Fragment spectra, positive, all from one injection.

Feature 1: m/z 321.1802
strong (>30%): 136.0755 [C8H10NO+] 165.0543 [C9H9O3+] 182.0808 [C9H12NO3+] 250.1432 [C14H20NO3+ loss of C3H5NO]
medium (5-30%): 69.0698 [C5H9+] 123.0437 [C7H7O2+] 147.0437 [C9H7O2+] 166.0576 204.1378 [C13H18NO+] 207.1125 [C11H15N2O2+] 253.1177 [C12H17N2O4+ loss of C5H8] 275.1747 [C16H23N2O2+ loss of CH2O2] 321.1801 [C17H25N2O4+ precursor]
weak (<5%): 251.1465
Call: Likely formula C17H24N2O4 ([M+H]+, ion C17H25N2O4+). RT 4.0 min.
Candidates for C17H24N2O4 [M+H]+, with the chance of each: CC(C)=CCOc1ccc(CC(NC(=O)C(C)N)C(=O)O)cc1 (in silico) (0.15); none of these (0.85)

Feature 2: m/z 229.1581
strong (>30%): 211.1477 [C16H19+ loss of H2O] 229.1582 [C16H21O+ precursor]
medium (5-30%): 83.0490 [C5H7O+] 111.0438 125.0595 129.0543 145.1008 [C11H13+ loss of C5H8O] 157.1007 [C12H13+ loss of C4H8O] 159.1165 [C12H15+ loss of C4H6O] 169.1007 [C13H13+ loss of C3H8O] 170.1083 [C13H14+•] 171.1164 [C13H15+ loss of C3H6O] 183.1163 [C14H15+ loss of C2H6O] 187.1114 [C13H15O+ loss of C3H6] 196.1242 [C15H16+•]
weak (<5%): 166.0383 172.1242 [C13H16+•] 187.1474 [C14H19+ loss of C2H2O]
Call: Ion formula C16H21O+; adduct and structure open. RT 4.0 min.

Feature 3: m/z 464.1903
strong (>30%): 69.0335 [C4H5O+] 151.0732 207.1009 [C12H15O3+] 237.0752 [C12H13O5+] 315.1218 [C18H19O5+] 327.1219 [C19H19O5+] 343.1167 [C19H19O6+] 371.1104 [C20H19O7+ loss of C3H11NO2] 385.1272 [C21H21O7+ loss of C2H9NO2] 429.1533 [C23H25O8+ loss of H2O + NH3]
medium (5-30%): 259.0962 [C15H15O4+] 271.0964 [C16H15O4+] 283.0961 [C17H15O4+] 287.0898 [C16H15O5+] 301.1062 [C17H17O5+] 303.1219 [C17H19O5+] 327.0850 411.1426 [C23H23O7+ loss of 2 H2O + NH3]
Call: Ion formula C23H30NO9+; adduct and structure open. RT 4.1 min.

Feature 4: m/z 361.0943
strong (>30%): 71.0490 [C4H7O+] 132.9951 [C4H5O3S+] 147.0107 [C5H7O3S+] 181.0489 [C9H9O4+] 197.0804 [C10H13O4+] 221.0803 [C12H13O4+] 227.0367 [C10H11O4S+] 239.0908 [C12H15O5+] 253.0523 [C12H13O4S+] 271.0628 [C12H15O5S+ loss of C3H6O3] 343.0836 [C15H19O7S+ loss of H2O]
medium (5-30%): 86.9897 [C3H3OS+] 105.0003 [C3H5O2S+] 109.0282 [C6H5O2+] 209.0262 [C10H9O3S+] 223.0960 [C12H15O4+] 297.0783 [C14H17O5S+ loss of CH2O2 + H2O] 299.0575 [C13H15O6S+ loss of C2H6O2]
Call: Likely formula C15H20O8S ([M+H]+, ion C15H21O8S+). RT 4.1 min.
Candidates for C15H20O8S [M+H]+, with the chance of each: CCCC(=O)c1c(O)cc(CC(O)CSCC(O)C(=O)O)oc1=O (in silico) (0.11); none of these (0.89)

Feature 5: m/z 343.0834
strong (>30%): 71.0490 [C4H7O+] 132.9951 [C4H5O3S+] 147.0107 [C5H7O3S+] 181.0490 [C9H9O4+] 197.0804 [C10H13O4+] 221.0803 [C12H13O4+] 239.0907 [C12H15O5+]
medium (5-30%): 58.9951 [C2H3S+] 86.9897 [C3H3OS+] 105.0003 [C3H5O2S+] 109.0282 [C6H5O2+] 143.0158 [C6H7O2S+] 189.0211 [C7H9O4S+] 223.0957 [C12H15O4+] 227.0367 [C10H11O4S+] 253.0522 [C12H13O4S+ loss of C3H6O3] 297.0782 [C14H17O5S+ loss of CH2O2] 343.0823 [C15H19O7S+ precursor]
Call: Ion formula C15H19O7S+; adduct and structure open. This ion alone may not settle the call. RT 4.1 min.

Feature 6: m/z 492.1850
strong (>30%): 219.0647 [C12H11O4+] 237.0753 [C12H13O5+] 257.0416 457.1482 [C24H25O9+ loss of H2O + NH3]
medium (5-30%): 69.0334 [C4H5O+] 193.0492 [C10H9O4+] 220.0681 221.0806 [C12H13O4+] 238.0787 257.0819 258.0450 259.0576 327.1211 [C19H19O5+] 385.1269 [C21H21O7+] 458.1517 474.1461 475.1509
weak (<5%): 191.0700 [C11H11O3+]
Call: Ion formula C24H30NO10+; adduct and structure open. RT 4.1 min.

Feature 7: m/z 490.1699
strong (>30%): 219.0647 [C12H11O4+] 237.0752 [C12H13O5+] 473.1429 [C24H25O10+ loss of NH3]
medium (5-30%): 69.0334 [C4H5O+] 191.0699 [C11H11O3+] 193.0492 [C10H9O4+] 238.0787 255.0682 257.0415 392.0655 474.1464
weak (<5%): 221.0803 [C12H13O4+] 389.1219 [C20H21O8+]
Call: Ion formula C24H28NO10+; adduct and structure open. RT 4.1 min.

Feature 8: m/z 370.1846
strong (>30%): 86.0963 [C5H12N+] 370.1854 [C18H28NO7+ precursor]
medium (5-30%): 69.0335 [C4H5O+] 69.0698 [C5H9+] 132.1016 [C6H14NO2+] 180.1379 [C11H18NO+] 195.0647 [C10H11O4+] 207.1003 [C12H15O3+] 224.1276 [C12H18NO3+] 226.1434 [C12H20NO3+] 262.1440 [C15H20NO3+] 271.0960 [C16H15O4+ loss of C2H13NO3] 280.1538 [C15H22NO4+ loss of C3H6O3] 306.1684 [C17H24NO4+ loss of CH2O2 + H2O] 315.1222 324.1799 [C17H26NO5+ loss of CH2O2] 326.1588 [C16H24NO6+ loss of C2H4O] 352.1757 [C18H26NO6+ loss of H2O]
Call: Likely formula C18H27NO7 ([M+H]+, ion C18H28NO7+). Likely class: Carboxylic acids and derivatives. RT 4.1 min.

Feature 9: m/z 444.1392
strong (>30%): 307.0916 [C14H15N2O6+]
medium (5-30%): 228.0650 [C13H10NO3+] 245.0916 [C13H13N2O3+] 308.0948
weak (<5%): 218.0807 [C12H12NO3+]
Call: Formula C21H21N3O8 ([M+H]+), rings plus double bonds: 13. No structure assigned. RT 4.1 min.

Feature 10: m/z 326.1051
strong (>30%): 109.0645 [C7H9O+] 137.0595 [C8H9O2+] 142.0496 [C6H8NO3+] 165.0780 [C9H11NO2+•] 177.0544 [C10H9O3+] 201.0764 218.0806 [C12H12NO3+] 219.0867 238.0528 [C11H12NO3S+ loss of C4H8O2] 246.0756 [C13H12NO4+ loss of C2H8OS] 247.0832 [C13H13NO4+•] 249.0804 [C13H15NO2S+•] 250.1069 [C13H16NO4+ loss of C2H4OS] 276.0682 [C14H14NO3S+ loss of CH6O2] 277.0761 [C14H15NO3S+•] 283.0949 295.0866 [C14H17NO4S+•] 326.1076 [C15H20NO5S+ precursor]
Call: Likely formula C15H19NO5S ([M+H]+, ion C15H20NO5S+). RT 4.1 min.

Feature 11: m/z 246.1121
strong (>30%): 200.1066 [C13H14NO+ loss of CH2O2] 246.1118 [C14H16NO3+ precursor]
medium (5-30%): 161.0957 [C11H13O+ loss of C3H3NO2] 167.0885 201.1096 201.1271 209.1319 227.1092 227.1424
weak (<5%): 183.1164 199.1478 228.0991
Call: Ion formula C14H16NO3+; adduct and structure open. RT 4.1 min.

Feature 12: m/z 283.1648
strong (>30%): 110.0962 [C7H12N+] 209.1644 [C12H21N2O+ loss of C2H2O3] 255.1697 [C13H23N2O3+ loss of CO] 283.1646 [C14H23N2O4+ precursor]
medium (5-30%): 84.0806 [C5H10N+] 98.0962 [C6H12N+] 177.0879 237.1592 [C13H21N2O2+ loss of CH2O2] 256.1728
weak (<5%): 112.1118 [C7H14N+] 181.1695 [C11H21N2+]
Call: Ion formula C14H23N2O4+; adduct and structure open. Likely class: Carboxylic acids and derivatives. RT 4.1 min.

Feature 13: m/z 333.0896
strong (>30%): 301.0635 [C15H13N2O3S+ loss of CH4O] 302.0704 [C15H14N2O3S+•]
medium (5-30%): 174.0368 [C10H8NS+] 178.0317 [C9H8NOS+] 188.0526 [C11H10NS+] 190.0318 [C10H8NOS+] 204.0475 [C11H10NOS+] 216.0491 230.0636 [C13H12NOS+] 231.0574 [C12H11N2OS+] 232.0421 [C12H10NO2S+] 245.0736 [C13H13N2OS+ loss of C3H4O3] 259.0526 [C13H11N2O2S+ loss of C3H6O2] 273.0689 [C14H13N2O2S+ loss of C2H4O2] 285.0691 [C15H13N2O2S+ loss of CH4O2] 288.0521 293.0577 [C13H13N2O4S+ loss of C3H4] 333.0902 [C16H17N2O4S+ precursor]
Call: Likely formula C16H16N2O4S ([M+H]+, ion C16H17N2O4S+). RT 4.1 min.

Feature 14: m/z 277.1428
strong (>30%): 217.1218 [C14H17O2+ loss of C2H4O2]
medium (5-30%): 171.1164 [C13H15+] 189.1271 [C13H17O+ loss of C3H4O3] 197.1322 [C15H17+ loss of CH4O4] 213.1270 [C15H17O+ loss of CH2O2 + H2O] 215.1427 [C15H19O+ loss of CH2O3] 218.1253 231.0652 231.1375 [C15H19O2+ loss of CH2O2] 259.0592
weak (<5%): 161.0957 [C11H13O+] 259.1324 [C16H19O3+ loss of H2O]
Call: Ion formula C16H21O4+; adduct and structure open. RT 4.2 min.

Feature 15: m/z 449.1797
strong (>30%): 151.0750 [C9H11O2+] 169.0856 [C9H13O3+] 237.0752 [C12H13O5+]
medium (5-30%): 69.0334 [C4H5O+] 123.0802 [C8H11O+] 125.0595 [C7H9O2+] 170.0890 193.0493 [C10H9O4+] 211.0596 [C10H11O5+] 219.0647 [C12H11O4+] 238.0786 239.1270 [C13H19O4+] 392.0655 393.0683 431.1680 [C23H27O8+ loss of H2O]
weak (<5%): 111.0438 [C6H7O2+] 213.1113 [C11H17O4+] 336.0025
Call: Tentative composition C23H29O9+. RT 4.2 min.

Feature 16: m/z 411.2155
strong (>30%): 93.0697 [C7H9+] 95.0853 [C7H11+] 121.0646 [C8H9O+] 149.0594 [C9H9O2+] 157.1008 [C12H13+] 167.0701 [C9H11O3+] 173.0958 [C12H13O+] 209.1320 [C16H17+] 227.1425 [C16H19O+] 243.1375 [C16H19O2+] 271.1319 [C17H19O3+]
medium (5-30%): 139.0751 [C8H11O2+] 183.1165 [C14H15+] 201.1271 [C14H17O+] 351.1944 [C23H27O3+ loss of C2H4O2] 375.1940 [C25H27O3+ loss of 2 H2O] 393.2050 [C25H29O4+ loss of H2O] 411.2150 [C25H31O5+ precursor]
Call: Ion formula C25H31O5+; adduct and structure open. RT 4.3 min.

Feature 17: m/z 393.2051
strong (>30%): 93.0697 [C7H9+] 121.0645 [C8H9O+] 149.0594 [C9H9O2+] 157.1007 [C12H13+] 333.1839 [C23H25O2+ loss of C2H4O2] 375.1941 [C25H27O3+ loss of H2O] 393.2046 [C25H29O4+ precursor]
medium (5-30%): 235.1476 [C18H19+] 239.1426 [C17H19O+] 243.1373 [C16H19O2+] 261.1627 [C20H21+] 271.1310 281.1532 [C19H21O2+] 287.1780 [C22H23+] 305.1884 [C22H25O+ loss of C3H4O3] 347.1997 [C24H27O2+ loss of CH2O2] 351.1944 [C23H27O3+ loss of C2H2O] 357.1839 [C25H25O2+ loss of 2 H2O]
Call: Ion formula C25H29O4+; adduct and structure open. Co-elutes with scan 16, which gives this ion as a fragment: possibly formed in the source. RT 4.3 min.

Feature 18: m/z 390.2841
strong (>30%): 248.2367 [C17H30N+] 266.2473 [C17H32NO+] 294.2419 [C18H32NO2+ loss of C2H8O4] 312.2525 [C18H34NO3+ loss of C2H6O3] 330.2629 [C18H36NO4+ loss of C2H4O2]
medium (5-30%): 67.0542 [C5H7+] 74.0235 [C2H4NO2+] 81.0697 [C6H9+] 95.0853 [C7H11+] 109.1010 [C8H13+] 121.1009 [C9H13+] 135.1166 [C10H15+] 149.0230 [C8H5O3+] 149.1321 [C11H17+] 284.2578 [C17H34NO2+] 313.2558 331.2661 390.2836 [C20H40NO6+ precursor]
Call: Likely formula C20H39NO6 ([M+H]+, ion C20H40NO6+). RT 4.3 min.

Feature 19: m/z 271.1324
strong (>30%): 243.1374 [C16H19O2+ loss of CO] 253.1217 [C17H17O2+ loss of H2O] 271.1320 [C17H19O3+ precursor]
medium (5-30%): 157.1007 [C12H13+] 165.0880 171.1162 [C13H15+] 183.1164 [C14H15+ loss of C3H4O3] 187.1115 [C13H15O+ loss of C4H4O2] 197.1321 [C15H17+ loss of C2H2O3] 201.0905 [C13H13O2+ loss of C4H6O] 201.1270 [C14H17O+ loss of C3H2O2] 211.1114 [C15H15O+ loss of C2H4O2] 225.1268 [C16H17O+ loss of CH2O2] 227.1063 [C15H15O2+ loss of C2H4O] 244.1407 254.1224
weak (<5%): 173.0956 [C12H13O+ loss of C5H6O2] 199.1112 [C14H15O+ loss of C3H4O2]
Call: Ion formula C17H19O3+; adduct and structure open. Possibly an in-source product of scan 16. RT 4.3 min.

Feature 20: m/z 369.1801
strong (>30%): 121.0646 [C8H9O+] 164.1067 [C10H14NO+]
medium (5-30%): 150.0910 [C9H12NO+] 341.1852 [C20H25N2O3+ loss of CO] 369.1794 [C21H25N2O4+ precursor]
weak (<5%): 122.0675 161.0594 [C10H9O2+]
Call: Likely formula C21H24N2O4 ([M+H]+, ion C21H25N2O4+). Likely class: Carboxylic acids and derivatives. RT 4.3 min.
Candidates for C21H24N2O4 [M+H]+, with the chance of each: COc1ccc(CC2NC(=O)C(Cc3ccc(OC)cc3)N(C)C2=O)cc1 (in silico) (0.16); COc1ccc(CC2C(=O)N(C)C(Cc3ccc(O)cc3)C(=O)N2C)cc1 (in silico) (0.04); none of these (0.80)

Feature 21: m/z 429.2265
strong (>30%): 93.0697 [C7H9+] 95.0854 [C7H11+] 109.0646 [C7H9O+] 121.0646 [C8H9O+] 122.0599 139.0752 [C8H11O2+] 150.0544 167.0701 [C9H11O3+] 173.0958 [C12H13O+] 183.1164 [C14H15+] 201.1271 [C14H17O+] 209.1321 [C16H17+] 227.1426 [C16H19O+] 235.1480 [C18H19+] 243.1375 [C16H19O2+] 245.1532 [C16H21O2+] 367.1688 429.2280 [C25H33O6+ precursor]
Call: Ion formula C25H33O6+; adduct and structure open. RT 4.3 min.

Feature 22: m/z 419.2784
strong (>30%): 81.0697 [C6H9+] 93.0697 [C7H9+] 95.0853 [C7H11+] 107.0489 [C7H7O+] 107.0853 [C8H11+] 109.1010 [C8H13+] 121.1009 [C9H13+] 177.0898 365.2464 [C25H33O2+ loss of 3 H2O] 383.2570 [C25H35O3+ loss of 2 H2O] 401.2676 [C25H37O4+ loss of H2O] 419.2790 [C25H39O5+ precursor]
medium (5-30%): 111.0802 [C7H11O+] 119.0853 [C9H11+] 123.1166 133.1009 [C10H13+] 151.1113 159.1165 [C12H15+]
Call: Level 3: related to the [M+H]+ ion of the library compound, CC(CCC(=O)O)C1CCC2C3CC(=O)C4CC(O)CCC4(C)C3CCC12C, with +CO (+27.9949 Da). 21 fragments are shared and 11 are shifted. That gives C25H38O5 ([M+H]+). Treat the relationship as a lead only. RT 4.4 min.

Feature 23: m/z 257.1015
strong (>30%): 71.0491 [C4H7O+] 181.0491 [C9H9O4+ loss of C3H8O2] 195.0649 [C10H11O4+ loss of C2H6O2] 197.0804 [C10H13O4+ loss of C2H4O2] 213.0752 [C10H13O5+ loss of C2H4O] 239.0909 [C12H15O5+ loss of H2O]
medium (5-30%): 123.0438 [C7H7O2+] 125.0231 [C6H5O3+] 127.0387 [C6H7O3+] 163.0723 167.0699 [C9H11O3+ loss of C3H6O3] 169.0490 [C8H9O4+ loss of C4H8O2] 171.0650 [C8H11O4+ loss of C4H6O2] 177.0543 [C10H9O3+ loss of C2H8O3] 179.0699 [C10H11O3+ loss of C2H6O3] 211.0959 [C11H15O4+ loss of CH2O2] 221.0804 [C12H13O4+ loss of 2 H2O] 257.1023 [C12H17O6+ precursor]
Call: Likely formula C12H16O6 ([M+H]+, ion C12H17O6+). RT 4.4 min.
Candidates for C12H16O6 [M+H]+, with the chance of each: CC(O)Cc1cc2c(c(=O)o1)C(O)C(O)C(C)O2 (0.38); 3-butanoyl-6-(1,2-dihydroxypropyl)-4-hydroxypyran-2-one, CCCC(=O)c1c(O)cc(C(O)C(C)O)oc1=O (0.04); none of these (0.58)

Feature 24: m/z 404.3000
strong (>30%): 88.0391 [C3H6NO2+] 262.2524 [C18H32N+] 280.2629 [C18H34NO+] 308.2577 [C19H34NO2+ loss of C2H8O4] 326.2681 [C19H36NO3+ loss of C2H6O3] 344.2784 [C19H38NO4+ loss of C2H4O2] 404.2990 [C21H42NO6+ precursor]
medium (5-30%): 81.0698 [C6H9+] 95.0854 [C7H11+] 107.0490 [C7H7O+] 109.1010 [C8H13+] 169.0491 [C8H9O4+] 279.2506 281.2666 298.2731 [C18H36NO2+] 327.2715 343.2666 386.2899 [C21H40NO5+ loss of H2O]
Call: Likely formula C21H41NO6 ([M+H]+, ion C21H42NO6+). RT 4.4 min.

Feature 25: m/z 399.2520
strong (>30%): 91.0540 [C7H7+] 93.0697 [C7H9+] 151.0387 [C8H7O3+] 189.1270 [C13H17O+] 249.0750 363.2308 [C25H31O2+ loss of 2 H2O]
medium (5-30%): 92.0573 95.0854 [C7H11+] 107.0853 [C8H11+] 135.0801 [C9H11O+] 145.1009 [C11H13+] 157.1009 [C12H13+] 183.1163 [C14H15+] 185.1321 [C14H17+] 211.1475 [C16H19+] 231.0648 [C13H11O4+] 241.1582 [C17H21O+] 381.2429 [C25H33O3+ loss of H2O]
Call: Ion formula C25H35O4+; adduct and structure open. RT 4.4 min.

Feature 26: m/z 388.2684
strong (>30%): 264.2316 [C17H30NO+] 282.2421 [C17H32NO2+] 328.2473 [C18H34NO4+ loss of C2H4O2]
medium (5-30%): 74.0235 [C2H4NO2+] 81.0697 [C6H9+] 95.0853 [C7H11+] 109.1010 [C8H13+] 120.0805 [C8H10N+] 247.1662 248.1697 265.2357 266.2473 [C17H32NO+] 283.2455 310.2368 [C18H32NO3+ loss of C2H6O3] 329.2496 388.2687 [C20H38NO6+ precursor]
weak (<5%): 57.0337 [C3H5O+] 121.1010 [C9H13+]
Call: Likely formula C20H37NO6 ([M+H]+, ion C20H38NO6+). RT 4.4 min.

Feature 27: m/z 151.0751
strong (>30%): 105.0697 [C8H9+ loss of CH2O2] 109.0646 [C7H9O+ loss of C2H2O] 110.0599 133.0645 [C9H9O+ loss of H2O] 151.0750 [C9H11O2+ precursor]
medium (5-30%): 55.0181 [C3H3O+ loss of C6H8O] 81.0697 [C6H9+ loss of C3H2O2] 91.0541 [C7H7+ loss of C2H4O2] 95.0489 [C6H7O+ loss of C3H4O] 95.0853 [C7H11+ loss of C2O2] 123.0438 [C7H7O2+ loss of C2H4] 123.0801 [C8H11O+ loss of CO] 134.0679
weak (<5%): 79.0541 [C6H7+ loss of C3H4O2] 107.0853 [C8H11+ loss of CO2]
Call: Ion formula C9H11O2+; adduct and structure open. RT 4.5 min.

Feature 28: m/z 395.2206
strong (>30%): 93.0697 [C7H9+] 95.0854 [C7H11+] 107.0490 [C7H7O+] 109.0646 [C7H9O+] 119.0853 [C9H11+] 135.0802 [C9H11O+] 159.1165 [C12H15+] 173.0957 [C12H13O+] 175.1114 [C12H15O+] 221.1322 [C17H17+] 235.1477 [C18H19+] 243.1375 [C16H19O2+] 291.1731 [C21H23O+] 309.1837 [C21H25O2+ loss of C4H6O2] 377.2100 [C25H29O3+ loss of H2O] 395.2204 [C25H31O4+ precursor]
medium (5-30%): 85.0283 [C4H5O2+] 213.1269 [C15H17O+]
Call: Ion formula C25H31O4+; adduct and structure open. RT 4.5 min.

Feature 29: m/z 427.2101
strong (>30%): 93.0697 [C7H9+] 95.0853 [C7H11+] 109.0646 [C7H9O+] 121.0646 [C8H9O+] 135.0802 [C9H11O+] 136.0755 149.0594 [C9H9O2+] 151.0750 [C9H11O2+] 173.0958 [C12H13O+] 175.1113 [C12H15O+] 187.1115 [C13H15O+] 189.1271 [C13H17O+] 199.1114 [C14H15O+] 217.1220 [C14H17O2+] 349.1786 [C23H25O3+ loss of C2H6O3] 367.1904 [C23H27O4+ loss of C2H4O2] 409.1990 [C25H29O5+ loss of H2O] 427.2108 [C25H31O6+ precursor]
Call: Ion formula C25H31O6+; adduct and structure open. RT 4.5 min.

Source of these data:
Organism: Alternaria
Instrument: Q Exactive
Method: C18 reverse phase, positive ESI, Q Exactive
Material: fungal culture extract
Time: 3 weeks
Extract: ethyl acetate
Dataset: Chemical and Genetic Fungal Diversity
Tags: LCMS, ALTERNARIA
